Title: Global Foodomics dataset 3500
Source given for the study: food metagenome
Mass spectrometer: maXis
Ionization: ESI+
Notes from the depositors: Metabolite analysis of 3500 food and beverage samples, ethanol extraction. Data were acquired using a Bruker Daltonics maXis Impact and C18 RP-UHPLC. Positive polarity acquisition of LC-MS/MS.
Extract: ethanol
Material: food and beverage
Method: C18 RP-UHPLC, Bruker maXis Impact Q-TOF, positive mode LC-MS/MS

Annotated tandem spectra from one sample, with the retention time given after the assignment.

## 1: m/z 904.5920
109.102 26
123.118 22
152.068 23
188.092 57 (C8H14NO4+)
206.019 39
206.099 27
220.037 96 (C7H11NO5P+)
228.086 36
250.045 21
263.238 35
286.068 34
290.042 114 (C10H13NO7P+)
291.042 26
304.080 65 (C8H19NO9P+)
308.051 56
313.274 22
326.061 305
598.494 30
599.502 77 (C39H67O4+)
600.503 52
601.520 1000 (C39H69O4+)
602.523 400
603.526 131
703.470 21
820.552 55
886.579 27
901.555 35
904.583 29 (C47H87NO13P+ precursor)
Annotation: Likely formula C47H86NO13P ([M+H]+, ion C47H87NO13P+). Elutes at 10.8 min.
Candidates for C47H86NO13P [M+H]+, with the chance of each: 10% CCCCCC=CCC=CCCCCCCCC(=O)OC(COC(=O)CCCCCCCC=CCCCCCCCC)COP(=O)(O)OCCNCC1(O)OCC(O)C(O)C1O (in silico); 90% other

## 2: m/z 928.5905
133.100 34
188.093 105
189.094 26
203.179 24
206.018 116
206.103 51 (C8H16NO5+)
220.037 133 (C7H11NO5P+)
221.042 34
250.043 26
265.253 51 (C18H33O+)
268.059 25
290.039 164
291.038 38
304.085 33
308.051 63
326.062 333 (C14H14O9+•)
327.064 59
339.292 187 (C24H37N+•)
340.294 27
621.485 41 (C34H70O7P+)
622.484 37
623.504 174 (C41H67O4+)
624.505 92 (C33H70NO9+)
625.520 1000 (C41H69O4+)
626.525 546 (C37H73NO4P+)
627.521 115 (C37H71O7+)
720.465 26
844.549 80 (C48H79NO9P+ (loss of CH8O4))
845.550 43
846.558 28
892.571 37
893.573 28
924.559 55
925.562 71
926.572 49
928.589 30 (C49H87NO13P+ precursor)
Annotation: Likely formula C49H86NO13P ([M+H]+, ion C49H87NO13P+). Elutes at 10.6 min.

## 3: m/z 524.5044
123.043 40
177.089 53
238.252 89 (C16H32N+)
250.253 1000 (C17H32N+)
251.256 181
252.271 87
264.269 677 (C18H34N+)
265.272 167
268.264 168 (C17H34NO+)
269.267 45
282.278 141
522.599 680
Annotation: [M+H]+ of Cer 33:1;O2, C33H65NO3 (rule-based lipid annotation). Elutes at 11.2 min.

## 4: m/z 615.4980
93.070 48 (C7H9+)
95.085 75 (C7H11+)
107.086 50 (C8H11+)
109.100 80 (C8H13+)
121.101 158 (C9H13+)
123.118 141 (C9H15+)
133.103 124
135.118 89
137.096 65 (C9H13O+)
137.133 66 (C10H17+)
145.101 77 (C11H13+)
147.116 98 (C11H15+)
149.132 62 (C11H17+)
161.132 68 (C12H17+)
177.163 57
179.143 60 (C12H19O+)
184.077 50
235.172 44
241.185 48
259.206 88 (C18H27O+)
261.219 156
262.226 46
263.235 75
277.214 47
279.228 45
335.259 234 (C21H35O3+)
336.259 94
337.274 327 (C21H37O3+)
338.277 54
339.292 97
524.456 60
541.473 70
597.491 187
598.495 88
613.469 63
615.497 1000 (C39H67O5+ precursor)
Annotation: Likely formula C39H66O5 ([M+H]+, ion C39H67O5+). Elutes at 10.0 min.

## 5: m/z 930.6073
152.070 30
188.094 84
206.021 22
206.100 20
220.036 52
268.054 24
286.068 41 (C8H17NO8P+)
290.041 72
304.078 47
308.048 39
326.062 188
341.305 203 (C21H41O3+)
342.309 47
343.314 20
625.516 35
627.535 1000 (C41H71O4+)
628.539 455
629.542 108
630.552 22
846.563 55 (C48H81NO9P+ (loss of CH8O4))
847.572 58
894.578 21
895.604 25
912.596 26
928.587 81
930.601 48 (C49H89NO13P+ precursor)
Annotation: Ion formula C49H89NO13P+; adduct and structure open. Elutes at 13.1 min.

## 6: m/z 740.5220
91.054 26
93.070 31 (C7H9+)
95.085 31
107.085 37 (C8H11+)
117.070 22 (C9H9+)
119.085 44 (C9H11+)
129.053 47
131.085 21 (C10H11+)
133.101 49 (C10H13+)
147.119 21
157.101 25 (C12H13+)
171.115 21
184.073 65
203.179 104 (C15H23+)
269.227 30 (C20H29+)
282.279 541 (C18H36NO+)
283.284 111
361.274 1000 (C23H37O3+)
362.277 266
363.282 48
380.256 90 (C18H39NO5P+)
Annotation: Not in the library, but it fragments like PE O-36:5 offset by +15.9949 = +O. (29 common, 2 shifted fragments) Likely C41H74NO8P, observed as [M+H]+. Treat the relationship as a lead only. Elutes at 9.8 min.
